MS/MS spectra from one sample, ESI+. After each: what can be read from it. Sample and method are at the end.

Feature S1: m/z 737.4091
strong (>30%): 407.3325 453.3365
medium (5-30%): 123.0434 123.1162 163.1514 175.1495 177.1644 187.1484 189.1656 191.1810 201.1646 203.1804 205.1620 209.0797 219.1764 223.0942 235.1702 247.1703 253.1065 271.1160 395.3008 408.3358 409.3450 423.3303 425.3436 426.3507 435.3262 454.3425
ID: Ion C39H61O13+, likely [M+H]+ of C39H60O13; structure open. tR 340 s.
Annotated peaks: 123.1162 C9H15+; 163.1514 C12H19+; 175.1495 C13H19+; 177.1644 C13H21+; 187.1484 C14H19+; 189.1656 C14H21+; 191.1810 C14H23+; 201.1646 C15H21+; 203.1804 C15H23+; 205.1620 C14H21O+; 219.1764 C15H23O+; 235.1702 C15H23O2+; 247.1703 C16H23O2+; 271.1160 C20H15O+; 407.3325 C29H43O+; 423.3303 C29H43O2+; 425.3436 C29H45O2+; 435.3262 C30H43O2+; 453.3365 C30H45O3+

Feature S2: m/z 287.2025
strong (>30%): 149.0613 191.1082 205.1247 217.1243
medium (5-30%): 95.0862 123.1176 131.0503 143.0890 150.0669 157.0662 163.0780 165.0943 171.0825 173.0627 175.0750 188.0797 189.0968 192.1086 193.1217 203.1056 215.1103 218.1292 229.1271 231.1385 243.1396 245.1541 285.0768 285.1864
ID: The ion is C19H27O2+. tR 474 s.
Annotated peaks: 95.0862 C7H11+; 123.1176 C9H15+; 131.0503 C9H7O+; 149.0613 C9H9O2+; 157.0662 C11H9O+; 163.0780 C10H11O2+; 165.0943 C10H13O2+; 171.0825 C12H11O+; 173.0627 C11H9O2+; 191.1082 C12H15O2+ (loss of C7H12); 205.1247 C13H17O2+ (loss of C6H10); 215.1103 C14H15O2+ (loss of C5H12); 217.1243 C14H17O2+ (loss of C5H10); 229.1271 C15H17O2+ (loss of C4H10); 231.1385 C15H19O2+ (loss of C4H8); 243.1396 C16H19O2+ (loss of C3H8); 245.1541 C16H21O2+ (loss of C3H6)

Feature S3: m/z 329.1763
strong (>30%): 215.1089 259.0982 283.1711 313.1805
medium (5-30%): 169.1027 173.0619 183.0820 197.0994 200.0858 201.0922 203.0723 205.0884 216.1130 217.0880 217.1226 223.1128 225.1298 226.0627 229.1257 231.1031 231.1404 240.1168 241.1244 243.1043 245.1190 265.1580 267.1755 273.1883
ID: The ion is C20H25O4+. tR 341 s.
Annotated peaks: 169.1027 C13H13+; 173.0619 C11H9O2+; 183.0820 C13H11O+; 197.0994 C14H13O+; 201.0922 C13H13O2+; 203.0723 C12H11O3+; 205.0884 C12H13O3+; 215.1089 C14H15O2+; 217.0880 C13H13O3+; 217.1226 C14H17O2+; 223.1128 C16H15O+; 225.1298 C16H17O+; 229.1257 C15H17O2+; 231.1031 C14H15O3+ (loss of C6H10O); 231.1404 C15H19O2+ (loss of C5H6O2); 241.1244 C16H17O2+ (loss of C4H8O2); 243.1043 C15H15O3+ (loss of C5H10O); 245.1190 C15H17O3+ (loss of C5H8O); 259.0982 C15H15O4+ (loss of C5H10); 267.1755 C19H23O+ (loss of CH2O3); 273.1883 C18H25O2+ (loss of C2O2); 283.1711 C19H23O2+ (loss of CH2O2)

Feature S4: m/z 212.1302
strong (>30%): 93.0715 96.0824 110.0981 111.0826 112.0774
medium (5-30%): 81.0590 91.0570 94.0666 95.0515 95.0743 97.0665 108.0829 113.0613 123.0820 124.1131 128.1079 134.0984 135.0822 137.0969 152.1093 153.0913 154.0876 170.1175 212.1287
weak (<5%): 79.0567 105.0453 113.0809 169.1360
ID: The ion is C11H18NO3+. tR 788 s.
Annotated peaks: 79.0567 C6H7+; 91.0570 C7H7+; 93.0715 C7H9+; 94.0666 C6H8N+; 95.0515 C6H7O+; 96.0824 C6H10N+; 97.0665 C6H9O+; 108.0829 C7H10N+; 110.0981 C7H12N+; 111.0826 C7H11O+; 112.0774 C6H10NO+; 113.0613 C6H9O2+ (loss of C5H9NO); 123.0820 C8H11O+ (loss of C3H7NO2); 124.1131 C8H14N+ (loss of C3H4O3); 128.1079 C7H14NO+ (loss of C4H4O2); 134.0984 C9H12N+ (loss of C2H6O3); 135.0822 C9H11O+ (loss of C2H7NO2); 137.0969 C9H13O+ (loss of C2H5NO2); 152.1093 C9H14NO+ (loss of C2H4O2); 153.0913 C9H13O2+ (loss of C2H5NO); 154.0876 C8H12NO2+ (loss of C3H6O); 170.1175 C9H16NO2+ (loss of C2H2O); 212.1287 C11H18NO3+ (precursor)

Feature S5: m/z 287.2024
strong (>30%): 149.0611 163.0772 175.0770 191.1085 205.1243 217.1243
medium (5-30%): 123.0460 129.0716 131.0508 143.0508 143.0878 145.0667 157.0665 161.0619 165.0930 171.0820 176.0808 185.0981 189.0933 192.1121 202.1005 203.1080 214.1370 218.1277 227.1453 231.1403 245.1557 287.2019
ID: The ion is C19H27O2+. tR 425 s.
Annotated peaks: 129.0716 C10H9+; 131.0508 C9H7O+; 143.0508 C10H7O+; 143.0878 C11H11+; 145.0667 C10H9O+; 149.0611 C9H9O2+; 157.0665 C11H9O+; 161.0619 C10H9O2+; 163.0772 C10H11O2+; 165.0930 C10H13O2+; 171.0820 C12H11O+; 175.0770 C11H11O2+; 185.0981 C13H13O+; 189.0933 C12H13O2+ (loss of C7H14); 191.1085 C12H15O2+ (loss of C7H12); 203.1080 C13H15O2+ (loss of C6H12); 205.1243 C13H17O2+ (loss of C6H10); 217.1243 C14H17O2+ (loss of C5H10); 227.1453 C16H19O+ (loss of C3H8O); 231.1403 C15H19O2+ (loss of C4H8); 245.1557 C16H21O2+ (loss of C3H6); 287.2019 C19H27O2+ (precursor)

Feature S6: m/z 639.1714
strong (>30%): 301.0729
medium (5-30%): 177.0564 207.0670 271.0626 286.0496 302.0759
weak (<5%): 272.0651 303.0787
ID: The ion is C32H31O14+. tR 280 s.
Annotated peaks: 177.0564 C10H9O3+; 207.0670 C11H11O4+; 271.0626 C15H11O5+; 301.0729 C16H13O6+

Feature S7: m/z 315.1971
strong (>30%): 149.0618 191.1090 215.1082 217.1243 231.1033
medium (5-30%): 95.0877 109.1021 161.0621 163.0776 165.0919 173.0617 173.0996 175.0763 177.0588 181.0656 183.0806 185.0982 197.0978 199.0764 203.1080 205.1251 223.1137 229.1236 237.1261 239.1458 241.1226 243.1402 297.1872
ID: The ion is C20H27O3+. tR 421 s.
Annotated peaks: 95.0877 C7H11+; 109.1021 C8H13+; 149.0618 C9H9O2+; 161.0621 C10H9O2+; 163.0776 C10H11O2+; 165.0919 C10H13O2+; 173.0617 C11H9O2+; 173.0996 C12H13O+; 175.0763 C11H11O2+; 183.0806 C13H11O+; 185.0982 C13H13O+; 191.1090 C12H15O2+; 197.0978 C14H13O+; 199.0764 C13H11O2+; 203.1080 C13H15O2+; 205.1251 C13H17O2+; 215.1082 C14H15O2+; 217.1243 C14H17O2+ (loss of C6H10O); 229.1236 C15H17O2+ (loss of C5H10O); 231.1033 C14H15O3+ (loss of C6H12); 239.1458 C17H19O+ (loss of C3H8O2); 241.1226 C16H17O2+ (loss of C4H10O); 243.1402 C16H19O2+ (loss of C4H8O); 297.1872 C20H25O2+ (loss of H2O)

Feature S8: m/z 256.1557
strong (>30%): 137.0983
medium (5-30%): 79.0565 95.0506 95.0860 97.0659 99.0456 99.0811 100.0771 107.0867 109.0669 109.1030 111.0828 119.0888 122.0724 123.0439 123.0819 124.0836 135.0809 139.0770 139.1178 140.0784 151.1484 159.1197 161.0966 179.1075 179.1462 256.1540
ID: The ion is C13H22NO4+. tR 586 s.
Annotated peaks: 79.0565 C6H7+; 95.0506 C6H7O+; 95.0860 C7H11+; 97.0659 C6H9O+; 99.0456 C5H7O2+; 99.0811 C6H11O+; 100.0771 C5H10NO+; 107.0867 C8H11+; 109.0669 C7H9O+; 109.1030 C8H13+; 111.0828 C7H11O+; 123.0819 C8H11O+; 135.0809 C9H11O+; 137.0983 C9H13O+; 139.0770 C8H11O2+; 151.1484 C11H19+; 159.1197 C12H15+ (loss of CH7NO4); 161.0966 C11H13O+ (loss of C2H9NO3); 179.1075 C11H15O2+ (loss of C2H7NO2); 179.1462 C12H19O+ (loss of CH3NO3); 256.1540 C13H22NO4+ (precursor)

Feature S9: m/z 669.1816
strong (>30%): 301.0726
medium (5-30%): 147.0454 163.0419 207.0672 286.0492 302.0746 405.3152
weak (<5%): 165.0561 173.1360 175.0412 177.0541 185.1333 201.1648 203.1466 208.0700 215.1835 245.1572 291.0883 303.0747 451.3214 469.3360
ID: Ion C33H33O15+, likely [M+H]+ of C33H32O15; structure open. tR 273 s.
Ranked candidates for C33H32O15 [M+H]+: COc1cc(-c2cc(=O)c3c(O)cc(OC4OC(COC(=O)C=Cc5cc(OC)c(O)c(OC)c5)C(O)C(O)C4O)cc3o2)ccc1O (in silico) (0.15); COc1cc(C=CC(=O)OCC2OC(Oc3cc4oc(-c5ccc(O)cc5)cc(=O)c4c(O)c3OC)C(O)C(O)C2O)cc(OC)c1O (0.07); other (0.78)
Annotated peaks: 147.0454 C9H7O2+; 163.0419 C9H7O3+; 201.1648 C15H21+; 207.0672 C11H11O4+; 301.0726 C16H13O6+

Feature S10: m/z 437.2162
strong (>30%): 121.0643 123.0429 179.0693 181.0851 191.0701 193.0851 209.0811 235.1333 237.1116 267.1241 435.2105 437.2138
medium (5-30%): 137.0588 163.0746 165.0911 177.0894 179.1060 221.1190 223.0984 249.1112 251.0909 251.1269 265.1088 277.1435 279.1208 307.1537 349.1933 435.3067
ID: Ion C21H34NaO8+, likely [M+Na]+ of C21H34O8; structure open. tR 736 s.
Annotated peaks: 163.0746 C8H12NaO2+; 177.0894 C9H14NaO2+; 179.0693 C8H12NaO3+; 179.1060 C9H16NaO2+; 181.0851 C8H14NaO3+; 193.0851 C9H14NaO3+; 249.1112 C12H18NaO4+; 251.1269 C12H20NaO4+; 279.1208 C13H20NaO5+; 437.2138 C21H34NaO8+ (precursor)

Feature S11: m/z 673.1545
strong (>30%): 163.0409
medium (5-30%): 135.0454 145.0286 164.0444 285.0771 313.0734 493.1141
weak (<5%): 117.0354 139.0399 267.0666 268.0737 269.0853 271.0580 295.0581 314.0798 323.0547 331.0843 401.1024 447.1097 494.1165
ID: Ion C35H29O14+, likely [M+H]+ of C35H28O14; structure open. tR 310 s.
Ranked candidates for C35H28O14 [M+H]+: O=C(C=Cc1ccc(O)c(O)c1)OC(Cc1ccc(O)c2c1C(C(=O)OC=Cc1ccc(O)c(O)c1)C(c1ccc(O)c(O)c1)O2)C(=O)O (in silico) (0.11); other (0.89)
Annotated peaks: 135.0454 C8H7O2+; 145.0286 C9H5O2+; 163.0409 C9H7O3+; 269.0853 C16H13O4+; 285.0771 C16H13O5+; 313.0734 C17H13O6+

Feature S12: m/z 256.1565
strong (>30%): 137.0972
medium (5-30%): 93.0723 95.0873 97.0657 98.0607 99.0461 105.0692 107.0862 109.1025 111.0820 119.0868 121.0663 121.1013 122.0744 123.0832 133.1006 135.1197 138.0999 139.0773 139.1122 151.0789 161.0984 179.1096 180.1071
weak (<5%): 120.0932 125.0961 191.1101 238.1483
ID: The ion is C13H22NO4+. tR 669 s.
Annotated peaks: 93.0723 C7H9+; 95.0873 C7H11+; 97.0657 C6H9O+; 98.0607 C5H8NO+; 99.0461 C5H7O2+; 105.0692 C8H9+; 107.0862 C8H11+; 109.1025 C8H13+; 111.0820 C7H11O+; 119.0868 C9H11+; 121.0663 C8H9O+; 121.1013 C9H13+; 123.0832 C8H11O+; 125.0961 C8H13O+; 133.1006 C10H13+; 135.1197 C10H15+; 137.0972 C9H13O+; 139.0773 C8H11O2+; 139.1122 C9H15O+; 161.0984 C11H13O+ (loss of C2H9NO3); 179.1096 C11H15O2+ (loss of C2H7NO2); 191.1101 C12H15O2+ (loss of CH7NO2); 238.1483 C13H20NO3+ (loss of H2O)

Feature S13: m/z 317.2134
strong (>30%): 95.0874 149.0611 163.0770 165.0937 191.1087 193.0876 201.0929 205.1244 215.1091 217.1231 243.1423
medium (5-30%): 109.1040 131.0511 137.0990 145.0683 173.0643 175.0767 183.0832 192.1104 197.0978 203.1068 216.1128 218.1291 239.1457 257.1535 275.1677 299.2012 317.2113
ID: The ion is C20H29O3+. Class: Prenol lipids. tR 461 s.
Ranked candidates: CC1(C(=O)O)CCCC2(C)C3=CCC4CC3(CCC12)CC4(O)CO as [M+H-H2O]+ (0.30); 11-Hydroxysugiol, CC(C)c1cc2c(c(O)c1O)C1(C)CCCC(C)(C)C1CC2=O as [M+H]+ (0.11); 20-deoxocarnosol, CC(C)c1cc2c(c(O)c1O)C13CCCC(C)(C)C1CC2OC3 as [M+H]+ (0.04); Royleanone, CC(C)C1=C(O)C2=C(C(=O)C1=O)C1(C)CCCC(C)(C)C1CC2 as [M+H]+ (0.04); CC(C)c1cc2c(c(O)c1O)C13CCCC(C)(C)C1CC2CO3 as [M+H]+ (0.04); other (0.47)
Annotated peaks: 95.0874 C7H11+; 109.1040 C8H13+; 131.0511 C9H7O+; 137.0990 C9H13O+; 149.0611 C9H9O2+; 163.0770 C10H11O2+; 165.0937 C10H13O2+; 175.0767 C11H11O2+; 191.1087 C12H15O2+; 193.0876 C11H13O3+; 201.0929 C13H13O2+; 203.1068 C13H15O2+; 205.1244 C13H17O2+; 215.1091 C14H15O2+; 217.1231 C14H17O2+; 239.1457 C17H19O+ (loss of C3H10O2); 243.1423 C16H19O2+ (loss of C4H10O); 257.1535 C17H21O2+ (loss of C3H8O); 275.1677 C17H23O3+ (loss of C3H6); 299.2012 C20H27O2+ (loss of H2O); 317.2113 C20H29O3+ (precursor)

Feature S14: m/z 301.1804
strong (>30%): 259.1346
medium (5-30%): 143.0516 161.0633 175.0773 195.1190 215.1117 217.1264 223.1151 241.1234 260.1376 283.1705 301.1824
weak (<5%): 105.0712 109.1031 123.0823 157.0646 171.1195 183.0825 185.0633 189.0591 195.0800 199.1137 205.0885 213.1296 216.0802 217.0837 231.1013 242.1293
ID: Ion C19H25O3+, likely [M+H]+ of C19H24O3; structure open. Class: Prenol lipids. tR 433 s.
Ranked candidates for C19H24O3 [M+H]+: Sageone, CC(C)c1cc2c(c(O)c1O)C1=C(CC2)C(C)(C)CCC1=O (0.28); CC(C)C1=C(O)C(=O)C2=C(C=C3C(C)(C)CCCC32C)C1=O (0.05); CC(C)C1=C(O)C2=C(C(=O)C1=O)C1CCCC(C)(C)C1C=C2 (0.04); other (0.63)
Annotated peaks: 109.1031 C8H13+; 143.0516 C10H7O+; 171.1195 C13H15+; 175.0773 C11H11O2+; 195.1190 C15H15+; 217.1264 C14H17O2+ (loss of C5H8O); 223.1151 C16H15O+ (loss of C3H10O2); 231.1013 C14H15O3+ (loss of C5H10); 241.1234 C16H17O2+ (loss of C3H8O); 259.1346 C16H19O3+ (loss of C3H6); 283.1705 C19H23O2+ (loss of H2O); 301.1824 C19H25O3+ (precursor)

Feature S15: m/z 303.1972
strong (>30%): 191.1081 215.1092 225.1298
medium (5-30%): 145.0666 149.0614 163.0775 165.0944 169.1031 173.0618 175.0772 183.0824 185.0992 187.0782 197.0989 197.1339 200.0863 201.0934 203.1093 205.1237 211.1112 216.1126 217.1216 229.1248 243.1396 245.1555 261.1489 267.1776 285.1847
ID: Ion C19H27O3+, likely [M+H]+ of C19H26O3; structure open. tR 397 s.
Ranked candidates for C19H26O3 [M+H]+: CC(C)c1cc2c(c(O)c1O)C1(C)CCCC(C)C1CC2=O (0.05); CC(C)c1cc2c(c(O)c1O)C1CCCC(C)(C)C1C(=O)C2 (0.05); CC(C)c1cc2c(c(O)c1O)C13CCCC(C)(C)C1C3C2O (0.04); other (0.86)
Annotated peaks: 145.0666 C10H9O+; 149.0614 C9H9O2+; 163.0775 C10H11O2+; 165.0944 C10H13O2+; 169.1031 C13H13+; 173.0618 C11H9O2+; 175.0772 C11H11O2+; 185.0992 C13H13O+; 187.0782 C12H11O2+; 191.1081 C12H15O2+; 197.1339 C15H17+; 201.0934 C13H13O2+; 203.1093 C13H15O2+; 205.1237 C13H17O2+ (loss of C6H10O); 215.1092 C14H15O2+ (loss of C5H12O); 225.1298 C16H17O+ (loss of C3H10O2); 229.1248 C15H17O2+ (loss of C4H10O); 243.1396 C16H19O2+ (loss of C3H8O); 245.1555 C16H21O2+ (loss of C3H6O); 261.1489 C16H21O3+ (loss of C3H6); 267.1776 C19H23O+ (loss of 2 H2O); 285.1847 C19H25O2+ (loss of H2O)

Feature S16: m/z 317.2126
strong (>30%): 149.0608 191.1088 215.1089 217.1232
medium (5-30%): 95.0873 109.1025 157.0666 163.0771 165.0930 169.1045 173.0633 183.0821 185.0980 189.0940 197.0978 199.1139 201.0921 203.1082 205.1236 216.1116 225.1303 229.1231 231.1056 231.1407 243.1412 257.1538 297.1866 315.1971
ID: The ion is C20H29O3+. tR 420 s.
Ranked candidates: CC1(C(=O)O)CCCC2(C)C3=CCC4CC3(CCC12)CC4(O)CO as [M+H-H2O]+ (0.30); 11-Hydroxysugiol, CC(C)c1cc2c(c(O)c1O)C1(C)CCCC(C)(C)C1CC2=O as [M+H]+ (0.11); 20-deoxocarnosol, CC(C)c1cc2c(c(O)c1O)C13CCCC(C)(C)C1CC2OC3 as [M+H]+ (0.04); Royleanone, CC(C)C1=C(O)C2=C(C(=O)C1=O)C1(C)CCCC(C)(C)C1CC2 as [M+H]+ (0.04); CC(C)c1cc2c(c(O)c1O)C13CCCC(C)(C)C1CC2CO3 as [M+H]+ (0.04); other (0.47)
Annotated peaks: 95.0873 C7H11+; 109.1025 C8H13+; 149.0608 C9H9O2+; 157.0666 C11H9O+; 163.0771 C10H11O2+; 165.0930 C10H13O2+; 169.1045 C13H13+; 173.0633 C11H9O2+; 185.0980 C13H13O+; 189.0940 C12H13O2+; 191.1088 C12H15O2+; 199.1139 C14H15O+; 201.0921 C13H13O2+; 203.1082 C13H15O2+; 205.1236 C13H17O2+; 215.1089 C14H15O2+; 217.1232 C14H17O2+; 229.1231 C15H17O2+ (loss of C5H12O); 231.1056 C14H15O3+ (loss of C6H14); 231.1407 C15H19O2+ (loss of C5H10O); 243.1412 C16H19O2+ (loss of C4H10O); 257.1538 C17H21O2+ (loss of C3H8O)

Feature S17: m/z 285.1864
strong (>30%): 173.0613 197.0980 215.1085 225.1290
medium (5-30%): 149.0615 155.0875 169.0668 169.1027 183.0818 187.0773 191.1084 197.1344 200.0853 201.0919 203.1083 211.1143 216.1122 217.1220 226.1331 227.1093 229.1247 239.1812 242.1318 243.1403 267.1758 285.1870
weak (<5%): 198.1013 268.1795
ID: The ion is C19H25O2+. tR 393 s.
Annotated peaks: 149.0615 C9H9O2+; 155.0875 C12H11+; 169.0668 C12H9O+; 169.1027 C13H13+; 173.0613 C11H9O2+; 183.0818 C13H11O+; 187.0773 C12H11O2+ (loss of C7H14); 191.1084 C12H15O2+ (loss of C7H10); 197.0980 C14H13O+ (loss of C5H12O); 197.1344 C15H17+ (loss of C4H8O2); 201.0919 C13H13O2+ (loss of C6H12); 203.1083 C13H15O2+ (loss of C6H10); 211.1143 C15H15O+ (loss of C4H10O); 215.1085 C14H15O2+ (loss of C5H10); 217.1220 C14H17O2+ (loss of C5H8); 225.1290 C16H17O+ (loss of C3H8O); 227.1093 C15H15O2+ (loss of C4H10); 229.1247 C15H17O2+ (loss of C4H8); 239.1812 C18H23+ (loss of CH2O2); 243.1403 C16H19O2+ (loss of C3H6); 267.1758 C19H23O+ (loss of H2O); 285.1870 C19H25O2+ (precursor)

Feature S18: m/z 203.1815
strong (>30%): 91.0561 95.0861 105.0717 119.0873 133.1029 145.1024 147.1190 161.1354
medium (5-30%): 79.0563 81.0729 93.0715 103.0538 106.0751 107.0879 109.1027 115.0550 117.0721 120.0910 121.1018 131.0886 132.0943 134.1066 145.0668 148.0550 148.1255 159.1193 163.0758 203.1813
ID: The ion is C15H23+. tR 443 s.
Annotated peaks: 79.0563 C6H7+; 91.0561 C7H7+; 93.0715 C7H9+; 95.0861 C7H11+; 103.0538 C8H7+; 105.0717 C8H9+ (loss of C7H14); 107.0879 C8H11+ (loss of C7H12); 109.1027 C8H13+ (loss of C7H10); 117.0721 C9H9+ (loss of C6H14); 119.0873 C9H11+ (loss of C6H12); 121.1018 C9H13+ (loss of C6H10); 131.0886 C10H11+ (loss of C5H12); 133.1029 C10H13+ (loss of C5H10); 145.1024 C11H13+ (loss of C4H10); 147.1190 C11H15+ (loss of C4H8); 159.1193 C12H15+ (loss of C3H8); 161.1354 C12H17+ (loss of C3H6); 203.1813 C15H23+ (precursor)

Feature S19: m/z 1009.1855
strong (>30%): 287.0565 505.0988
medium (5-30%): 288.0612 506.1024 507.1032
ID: The ion is C46H41O26+. tR 274 s.
Annotated peaks: 287.0565 C15H11O6+

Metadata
Source given for the study: food metagenome
Acquired on: maXis
Study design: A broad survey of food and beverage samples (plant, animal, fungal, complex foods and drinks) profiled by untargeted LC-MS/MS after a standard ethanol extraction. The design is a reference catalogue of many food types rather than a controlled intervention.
This injection: method: C18 reverse phase UHPLC, ESI positive, Bruker maXis impact HD; material: not entered
Title: GFOP - Food - Beverage - Data set 1
Accession: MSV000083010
